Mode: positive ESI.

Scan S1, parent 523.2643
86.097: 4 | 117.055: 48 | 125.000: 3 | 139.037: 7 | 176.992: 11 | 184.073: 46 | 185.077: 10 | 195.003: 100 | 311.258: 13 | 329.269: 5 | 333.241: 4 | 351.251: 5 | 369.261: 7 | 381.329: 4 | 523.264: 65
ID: No confident match or formula. It comes off at 10.1 min.

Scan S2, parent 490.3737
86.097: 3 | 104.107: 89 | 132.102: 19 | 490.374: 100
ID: The ion is C26H52NO7+. It comes off at 10.0 min.
Annotated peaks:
- 104.107 C5H14NO+
- 132.102 C6H14NO2+
- 490.374 C26H52NO7+ precursor

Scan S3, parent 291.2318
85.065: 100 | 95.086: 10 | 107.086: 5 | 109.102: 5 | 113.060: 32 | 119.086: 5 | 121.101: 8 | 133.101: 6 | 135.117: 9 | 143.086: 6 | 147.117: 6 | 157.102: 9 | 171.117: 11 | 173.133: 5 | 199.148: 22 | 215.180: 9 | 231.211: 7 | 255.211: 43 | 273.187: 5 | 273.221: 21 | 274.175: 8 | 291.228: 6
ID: The ion is C19H31O2+. It comes off at 10.6 min.
Annotated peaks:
- 85.065 C5H9O+
- 95.086 C7H11+
- 107.086 C8H11+
- 109.102 C8H13+
- 113.060 C6H9O2+
- 119.086 C9H11+
- 121.101 C9H13+
- 133.101 C10H13+
- 135.117 C10H15+
- 143.086 C11H11+
- 147.117 C11H15+
- 157.102 C12H13+
- 173.133 C13H17+
- 215.180 C16H23+ loss of C3H8O2
- 231.211 C17H27+ loss of C2H4O2
- 255.211 C19H27+ loss of 2 H2O
- 273.221 C19H29O+ loss of H2O

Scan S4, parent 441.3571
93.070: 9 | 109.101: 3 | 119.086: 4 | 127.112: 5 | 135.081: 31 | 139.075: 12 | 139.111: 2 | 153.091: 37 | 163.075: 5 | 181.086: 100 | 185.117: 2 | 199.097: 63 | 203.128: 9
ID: Ion C26H49O5+, likely [M+H]+ of C26H48O5; structure open. It comes off at 11.5 min.
Annotated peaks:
- 93.070 C7H9+
- 127.112 C8H15O+
- 135.081 C9H11O+
- 139.075 C8H11O2+
- 153.091 C9H13O2+
- 163.075 C10H11O2+
- 181.086 C10H13O3+
- 199.097 C10H15O4+
- 203.128 C10H19O4+

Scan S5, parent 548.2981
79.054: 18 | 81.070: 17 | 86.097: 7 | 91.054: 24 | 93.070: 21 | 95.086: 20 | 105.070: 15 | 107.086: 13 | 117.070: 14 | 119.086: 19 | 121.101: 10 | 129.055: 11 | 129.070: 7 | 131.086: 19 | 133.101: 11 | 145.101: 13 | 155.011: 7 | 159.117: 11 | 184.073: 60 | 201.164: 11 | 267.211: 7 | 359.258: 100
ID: The ion is C26H47NO9P+. Class: Glycerophospholipids. It comes off at 10.2 min.
Annotated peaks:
- 79.054 C6H7+
- 81.070 C6H9+
- 91.054 C7H7+
- 93.070 C7H9+
- 95.086 C7H11+
- 105.070 C8H9+
- 107.086 C8H11+
- 117.070 C9H9+
- 119.086 C9H11+
- 121.101 C9H13+
- 129.055 C6H9O3+
- 129.070 C10H9+
- 131.086 C10H11+
- 133.101 C10H13+
- 145.101 C11H13+
- 155.011 C3H8O5P+
- 159.117 C12H15+
- 184.073 C5H15NO4P+
- 201.164 C15H21+
- 267.211 C20H27+
- 359.258 C23H35O3+

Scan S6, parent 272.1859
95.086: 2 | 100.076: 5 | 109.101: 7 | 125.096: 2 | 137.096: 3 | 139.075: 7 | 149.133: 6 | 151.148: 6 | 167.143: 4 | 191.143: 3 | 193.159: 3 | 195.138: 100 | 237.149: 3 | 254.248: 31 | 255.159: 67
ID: Ion C14H26NO4+, likely [M+NH4]+ of C14H22O4; structure open. It comes off at 8.4 min.
Ranked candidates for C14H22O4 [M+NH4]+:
- CCC1(C(C)C)OC(=O)C(=C(C)OC(C)=O)C1C (0.16)
- CC(C)(C)CC(C)(C)C1=CC(=O)OC1CC(=O)O (0.06)
- CCC1(CC)OC(=O)C(=C(C)OC(C)=O)C1(C)C (0.05)
- not listed (0.73)
Annotated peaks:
- 109.101 C8H13+
- 139.075 C8H11O2+
- 149.133 C11H17+
- 151.148 C11H19+
- 195.138 C12H19O2+ loss of C2H7NO2
- 255.159 C14H23O4+ loss of NH3

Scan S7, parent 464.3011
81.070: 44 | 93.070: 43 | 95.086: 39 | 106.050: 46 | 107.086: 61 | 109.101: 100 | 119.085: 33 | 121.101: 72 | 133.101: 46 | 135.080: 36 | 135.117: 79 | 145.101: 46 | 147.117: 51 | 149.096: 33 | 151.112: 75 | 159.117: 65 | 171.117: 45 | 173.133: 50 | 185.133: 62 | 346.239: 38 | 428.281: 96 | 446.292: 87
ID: Ion C26H42NO6+, likely [M+H]+ of C26H41NO6; structure open. It comes off at 9.4 min.
Annotated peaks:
- 81.070 C6H9+
- 93.070 C7H9+
- 95.086 C7H11+
- 106.050 C3H8NO3+
- 107.086 C8H11+
- 109.101 C8H13+
- 119.085 C9H11+
- 121.101 C9H13+
- 133.101 C10H13+
- 135.080 C9H11O+
- 135.117 C10H15+
- 145.101 C11H13+
- 147.117 C11H15+
- 149.096 C10H13O+
- 151.112 C10H15O+
- 159.117 C12H15+
- 171.117 C13H15+
- 173.133 C13H17+
- 185.133 C14H17+
- 346.239 C21H32NO3+
- 428.281 C26H38NO4+ loss of 2 H2O
- 446.292 C26H40NO5+ loss of H2O

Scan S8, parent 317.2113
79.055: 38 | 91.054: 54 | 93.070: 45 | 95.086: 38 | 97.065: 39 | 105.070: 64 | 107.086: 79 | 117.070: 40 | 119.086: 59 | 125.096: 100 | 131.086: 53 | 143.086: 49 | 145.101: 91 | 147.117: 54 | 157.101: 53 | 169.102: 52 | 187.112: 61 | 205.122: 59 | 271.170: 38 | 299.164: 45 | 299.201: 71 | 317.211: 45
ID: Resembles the [M+H-H2O]+ spectrum of FA 20:5;O (m/z 301.2162); the precursor differs by +O. (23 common, 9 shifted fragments) Ion formula C20H29O3+. The formula is firmer than the structure. It comes off at 8.0 min.
Annotated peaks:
- 79.055 C6H7+
- 91.054 C7H7+
- 93.070 C7H9+
- 95.086 C7H11+
- 97.065 C6H9O+
- 105.070 C8H9+
- 107.086 C8H11+
- 117.070 C9H9+
- 119.086 C9H11+
- 125.096 C8H13O+
- 131.086 C10H11+
- 143.086 C11H11+
- 145.101 C11H13+
- 147.117 C11H15+
- 157.101 C12H13+
- 169.102 C13H13+
- 187.112 C13H15O+
- 271.170 C18H23O2+ loss of C2H6O
- 299.201 C20H27O2+ loss of H2O
- 317.211 C20H29O3+ precursor

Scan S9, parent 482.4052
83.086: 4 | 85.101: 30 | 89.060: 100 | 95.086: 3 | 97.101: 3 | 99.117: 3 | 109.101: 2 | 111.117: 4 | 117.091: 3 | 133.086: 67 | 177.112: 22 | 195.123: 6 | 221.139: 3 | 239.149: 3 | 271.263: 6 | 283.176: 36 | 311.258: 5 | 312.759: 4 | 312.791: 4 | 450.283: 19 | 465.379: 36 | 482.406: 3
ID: Ion C25H56NO7+, likely [M+NH4]+ of C25H52O7; structure open. Class: Organooxygen compounds. It comes off at 10.7 min.
Ranked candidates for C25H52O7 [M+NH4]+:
- CCCCCCCCCCCCCOCCOCCOCCOCCOCCOCCO (0.30)
- CC(C)CCCCCCCCCCOCCOCCOCCOCCOCCOCCO (0.09)
- not listed (0.61)
Annotated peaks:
- 85.101 C6H13+
- 195.123 C8H19O5+
- 283.176 C12H27O7+
- 465.379 C25H53O7+ loss of NH3
- 482.406 C25H56NO7+ precursor

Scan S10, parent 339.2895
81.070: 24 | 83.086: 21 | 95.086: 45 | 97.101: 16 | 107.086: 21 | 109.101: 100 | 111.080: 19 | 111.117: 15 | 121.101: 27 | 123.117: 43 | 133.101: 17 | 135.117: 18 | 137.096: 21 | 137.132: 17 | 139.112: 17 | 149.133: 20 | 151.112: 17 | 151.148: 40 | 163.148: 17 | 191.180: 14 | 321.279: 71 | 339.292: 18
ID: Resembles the [M+H]+ spectrum of FA 20:2 (m/z 309.2788); the precursor differs by +CH2O. 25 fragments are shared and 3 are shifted. Formula C21H38O3, [M+H]+. The formula is firmer than the structure. It comes off at 10.6 min.
Annotated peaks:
- 81.070 C6H9+
- 83.086 C6H11+
- 95.086 C7H11+
- 97.101 C7H13+
- 107.086 C8H11+
- 109.101 C8H13+
- 111.080 C7H11O+
- 111.117 C8H15+
- 121.101 C9H13+
- 123.117 C9H15+
- 133.101 C10H13+
- 135.117 C10H15+
- 137.096 C9H13O+
- 137.132 C10H17+
- 139.112 C9H15O+
- 149.133 C11H17+
- 151.112 C10H15O+
- 151.148 C11H19+
- 163.148 C12H19+
- 191.180 C14H23+
- 321.279 C21H37O2+ loss of H2O
- 339.292 C21H39O3+ precursor

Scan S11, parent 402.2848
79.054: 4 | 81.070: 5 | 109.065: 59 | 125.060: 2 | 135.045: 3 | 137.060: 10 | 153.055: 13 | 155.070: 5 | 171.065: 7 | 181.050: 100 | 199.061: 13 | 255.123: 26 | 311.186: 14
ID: Ion C21H40NO6+, likely [M+NH4]+ of C21H36O6; structure open. It comes off at 10.9 min.
Ranked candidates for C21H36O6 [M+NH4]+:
- tributyl cyclohexane-1,2,4-tricarboxylate, CCCCOC(=O)C1CCC(C(=O)OCCCC)C(C(=O)OCCCC)C1 (0.22)
- tributyl cyclohexane-1,2,3-tricarboxylate, CCCCOC(=O)C1CCCC(C(=O)OCCCC)C1C(=O)OCCCC (0.13)
- tributyl cyclohexane-1,3,5-tricarboxylate, CCCCOC(=O)C1CC(C(=O)OCCCC)CC(C(=O)OCCCC)C1 (0.11)
- tris(2-methylpropyl) cyclohexane-1,2,3-tricarboxylate, CC(C)COC(=O)C1CCCC(C(=O)OCC(C)C)C1C(=O)OCC(C)C (0.09)
- tris(2-methylpropyl) cyclohexane-1,3,5-tricarboxylate, CC(C)COC(=O)C1CC(C(=O)OCC(C)C)CC(C(=O)OCC(C)C)C1 (0.07)
- not listed (0.38)
Annotated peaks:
- 81.070 C6H9+
- 109.065 C7H9O+
- 137.060 C8H9O2+
- 153.055 C8H9O3+
- 155.070 C8H11O3+
- 171.065 C8H11O4+
- 181.050 C9H9O4+
- 199.061 C9H11O5+

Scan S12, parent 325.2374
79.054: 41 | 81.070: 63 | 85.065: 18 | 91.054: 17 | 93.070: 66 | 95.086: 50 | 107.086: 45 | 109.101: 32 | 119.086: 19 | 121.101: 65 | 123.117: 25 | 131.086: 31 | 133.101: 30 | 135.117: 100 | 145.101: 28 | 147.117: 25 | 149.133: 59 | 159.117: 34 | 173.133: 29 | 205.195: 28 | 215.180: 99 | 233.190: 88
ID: The ion is C19H33O4+. It comes off at 9.3 min.
Annotated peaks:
- 79.054 C6H7+
- 81.070 C6H9+
- 85.065 C5H9O+
- 91.054 C7H7+
- 93.070 C7H9+
- 95.086 C7H11+
- 107.086 C8H11+
- 109.101 C8H13+
- 119.086 C9H11+
- 121.101 C9H13+
- 123.117 C9H15+
- 131.086 C10H11+
- 133.101 C10H13+
- 135.117 C10H15+
- 145.101 C11H13+
- 147.117 C11H15+
- 149.133 C11H17+
- 159.117 C12H15+
- 173.133 C13H17+
- 205.195 C15H25+
- 215.180 C16H23+
- 233.190 C16H25O+ loss of C3H8O3

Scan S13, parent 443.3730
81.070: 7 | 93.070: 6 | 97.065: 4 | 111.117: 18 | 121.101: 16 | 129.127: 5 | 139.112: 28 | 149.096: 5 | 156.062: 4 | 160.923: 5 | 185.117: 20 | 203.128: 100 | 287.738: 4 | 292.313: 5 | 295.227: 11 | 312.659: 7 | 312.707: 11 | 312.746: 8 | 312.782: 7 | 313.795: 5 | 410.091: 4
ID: Ion C26H51O5+, likely [M+H]+ of C26H50O5; structure open. It comes off at 11.4 min.
Annotated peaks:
- 81.070 C6H9+
- 93.070 C7H9+
- 97.065 C6H9O+
- 111.117 C8H15+
- 121.101 C9H13+
- 129.127 C8H17O+
- 139.112 C9H15O+
- 149.096 C10H13O+
- 185.117 C10H17O3+
- 203.128 C10H19O4+

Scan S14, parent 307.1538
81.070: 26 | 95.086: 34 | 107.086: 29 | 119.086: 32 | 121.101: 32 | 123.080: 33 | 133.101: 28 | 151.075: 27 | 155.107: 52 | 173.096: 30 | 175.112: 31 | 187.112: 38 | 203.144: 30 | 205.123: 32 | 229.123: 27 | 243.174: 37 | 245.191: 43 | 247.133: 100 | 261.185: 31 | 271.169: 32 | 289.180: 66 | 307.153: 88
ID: The ion is C17H23O5+. It comes off at 8.2 min.
Annotated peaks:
- 81.070 C6H9+
- 95.086 C7H11+
- 107.086 C8H11+
- 119.086 C9H11+
- 121.101 C9H13+
- 123.080 C8H11O+
- 133.101 C10H13+
- 151.075 C9H11O2+
- 155.107 C9H15O2+
- 173.096 C12H13O+
- 175.112 C12H15O+
- 187.112 C13H15O+
- 203.144 C14H19O+
- 205.123 C13H17O2+
- 229.123 C15H17O2+ loss of C2H6O3
- 247.133 C15H19O3+ loss of C2H4O2
- 307.153 C17H23O5+ precursor

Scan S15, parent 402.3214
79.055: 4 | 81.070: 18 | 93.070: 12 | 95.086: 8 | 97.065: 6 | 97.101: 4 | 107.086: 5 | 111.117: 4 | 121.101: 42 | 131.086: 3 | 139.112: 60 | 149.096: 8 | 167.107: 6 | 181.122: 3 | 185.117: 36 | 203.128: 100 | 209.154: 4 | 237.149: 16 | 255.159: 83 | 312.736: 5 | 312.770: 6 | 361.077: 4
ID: Ion C22H44NO5+, likely [M+NH4]+ of C22H40O5; structure open. It comes off at 11.0 min.
Annotated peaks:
- 81.070 C6H9+
- 93.070 C7H9+
- 95.086 C7H11+
- 97.065 C6H9O+
- 107.086 C8H11+
- 121.101 C9H13+
- 139.112 C9H15O+
- 149.096 C10H13O+
- 167.107 C10H15O2+
- 185.117 C10H17O3+
- 203.128 C10H19O4+
- 209.154 C13H21O2+

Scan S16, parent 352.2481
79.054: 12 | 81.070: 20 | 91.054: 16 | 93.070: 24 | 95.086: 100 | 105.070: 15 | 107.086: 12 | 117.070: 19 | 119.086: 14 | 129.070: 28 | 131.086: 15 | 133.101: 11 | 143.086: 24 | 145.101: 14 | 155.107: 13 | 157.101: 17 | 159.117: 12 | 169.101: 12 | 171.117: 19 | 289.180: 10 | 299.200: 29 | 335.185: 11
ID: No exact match. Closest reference: Iloprost, CC#CCC(C)C(O)C=CC1C(O)CC2CC(=CCCCC(=O)O)CC21 ([M+NH4]+ 378.2639), shifted by -26.0157 (-C2H2). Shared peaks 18, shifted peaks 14. So [M+NH4]+ of C20H30O4. The link is tentative. It comes off at 9.0 min.
Annotated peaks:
- 79.054 C6H7+
- 81.070 C6H9+
- 91.054 C7H7+
- 93.070 C7H9+
- 95.086 C7H11+
- 105.070 C8H9+
- 107.086 C8H11+
- 117.070 C9H9+
- 119.086 C9H11+
- 129.070 C10H9+
- 131.086 C10H11+
- 133.101 C10H13+
- 143.086 C11H11+
- 145.101 C11H13+
- 157.101 C12H13+
- 159.117 C12H15+
- 169.101 C13H13+
- 171.117 C13H15+
- 299.200 C20H27O2+ loss of 2 H2O + NH3

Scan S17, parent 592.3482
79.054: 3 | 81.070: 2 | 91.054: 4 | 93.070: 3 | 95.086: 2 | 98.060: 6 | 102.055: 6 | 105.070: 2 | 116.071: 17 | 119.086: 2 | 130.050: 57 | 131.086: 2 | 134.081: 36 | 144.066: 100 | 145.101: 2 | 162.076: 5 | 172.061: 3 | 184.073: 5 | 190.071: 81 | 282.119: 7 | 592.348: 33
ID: Precursor ion composition C32H50NO9+; no structure assigned. It comes off at 9.7 min.
Annotated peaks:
- 98.060 C5H8NO+
- 102.055 C4H8NO2+
- 116.071 C5H10NO2+
- 130.050 C5H8NO3+
- 134.081 C5H12NO3+
- 144.066 C6H10NO3+
- 162.076 C6H12NO4+
- 190.071 C7H12NO5+
- 282.119 C10H20NO8+
- 592.348 C32H50NO9+ precursor

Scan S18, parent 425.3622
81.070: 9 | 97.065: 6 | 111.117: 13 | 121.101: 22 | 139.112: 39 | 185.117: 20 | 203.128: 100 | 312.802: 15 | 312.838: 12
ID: Ion C26H49O4+, likely [M+H]+ of C26H48O4; structure open. It comes off at 11.6 min.
Annotated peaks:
- 81.070 C6H9+
- 97.065 C6H9O+
- 111.117 C8H15+
- 121.101 C9H13+
- 139.112 C9H15O+
- 185.117 C10H17O3+
- 203.128 C10H19O4+

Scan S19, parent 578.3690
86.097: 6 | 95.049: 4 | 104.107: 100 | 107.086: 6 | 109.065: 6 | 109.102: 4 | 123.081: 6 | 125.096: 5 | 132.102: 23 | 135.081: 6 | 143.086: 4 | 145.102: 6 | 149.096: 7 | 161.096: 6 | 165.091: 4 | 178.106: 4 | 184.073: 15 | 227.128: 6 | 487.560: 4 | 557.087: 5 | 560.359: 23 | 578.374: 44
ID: Ion formula probably C32H52NO8+. It comes off at 8.8 min.
Annotated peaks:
- 86.097 C5H12N+
- 104.107 C5H14NO+
- 107.086 C8H11+
- 109.065 C7H9O+
- 109.102 C8H13+
- 123.081 C8H11O+
- 125.096 C8H13O+
- 132.102 C6H14NO2+
- 135.081 C9H11O+
- 145.102 C11H13+
- 149.096 C10H13O+
- 161.096 C11H13O+
- 184.073 C9H12O4+•
- 227.128 C12H19O4+
- 560.359 C32H50NO7+ loss of H2O
- 578.374 C32H52NO8+ precursor

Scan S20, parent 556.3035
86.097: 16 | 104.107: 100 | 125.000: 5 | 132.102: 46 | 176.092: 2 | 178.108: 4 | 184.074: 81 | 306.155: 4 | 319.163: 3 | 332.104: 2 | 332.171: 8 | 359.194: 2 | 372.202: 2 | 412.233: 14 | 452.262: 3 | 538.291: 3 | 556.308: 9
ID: The ion is C28H47NO8P+. It comes off at 8.3 min.
Annotated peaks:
- 86.097 C5H12N+
- 104.107 C5H14NO+
- 125.000 C2H6O4P+
- 132.102 C6H14NO2+
- 184.074 C5H15NO4P+
- 556.308 C28H47NO8P+ precursor

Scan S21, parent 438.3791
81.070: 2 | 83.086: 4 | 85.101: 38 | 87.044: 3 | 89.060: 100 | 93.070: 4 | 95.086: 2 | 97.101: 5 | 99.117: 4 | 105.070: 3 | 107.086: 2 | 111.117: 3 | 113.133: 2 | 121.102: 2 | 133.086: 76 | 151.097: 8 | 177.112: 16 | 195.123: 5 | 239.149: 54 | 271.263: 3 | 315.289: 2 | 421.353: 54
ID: Ion C23H52NO6+, likely [M+NH4]+ of C23H48O6; structure open. Class: Organooxygen compounds. It comes off at 10.7 min.
Ranked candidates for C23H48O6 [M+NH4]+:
- 2-[2-[2-[2-(2-tridecoxyethoxy)ethoxy]ethoxy]ethoxy]ethanol, CCCCCCCCCCCCCOCCOCCOCCOCCOCCO (0.30)
- not listed (0.70)
Annotated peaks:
- 83.086 C6H11+
- 85.101 C6H13+
- 97.101 C7H13+
- 151.097 C6H15O4+
- 195.123 C8H19O5+
- 239.149 C10H23O6+
- 421.353 C23H49O6+ loss of NH3

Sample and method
Source given for the study: Ocean Environmental Samples
Mass spectrometer: Q Exactive
Method: Q Exactive
Data set: 220420 EcoHABMBARI0421 EnvMetabOrbi
